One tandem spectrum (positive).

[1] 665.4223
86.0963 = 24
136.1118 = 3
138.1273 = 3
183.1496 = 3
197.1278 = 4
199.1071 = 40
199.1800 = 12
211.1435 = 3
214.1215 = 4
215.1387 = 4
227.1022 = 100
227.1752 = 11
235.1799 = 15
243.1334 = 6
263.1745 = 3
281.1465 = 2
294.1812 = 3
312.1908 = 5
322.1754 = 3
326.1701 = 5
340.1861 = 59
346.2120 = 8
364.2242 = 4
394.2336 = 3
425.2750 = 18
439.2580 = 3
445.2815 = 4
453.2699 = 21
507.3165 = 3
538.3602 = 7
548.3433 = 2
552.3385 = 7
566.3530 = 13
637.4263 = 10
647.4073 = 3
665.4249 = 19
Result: Ion C33H57N6O8+, likely [M+H]+ of C33H56N6O8; structure open. Class: Carboxylic acids and derivatives. RT 252 s.
Fragment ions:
665.4249: C33H57N6O8+ (precursor)
637.4263: C32H57N6O7+ loss of CO
566.3530: C28H48N5O7+ loss of C5H9NO
552.3385: C27H46N5O7+ loss of C6H11NO
453.2699: C22H37N4O6+
425.2750: C21H37N4O5+
346.2120: C19H28N3O3+
340.1861: C16H26N3O5+
326.1701: C15H24N3O5+
312.1908: C15H26N3O4+
243.1334: C11H19N2O4+
235.1799: C14H23N2O+
227.1752: C12H23N2O2+
227.1022: C10H15N2O4+
199.1800: C11H23N2O+
199.1071: C9H15N2O3+
86.0963: C5H12N+

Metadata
Mass spectrometer: Q Exactive
Sample metadata: run type: standard; method: C18 reverse phase, ESI positive, Q Exactive; material: coffee stain extract; extract: methanol-water (1:1)
Study: phase2 1000 teeth
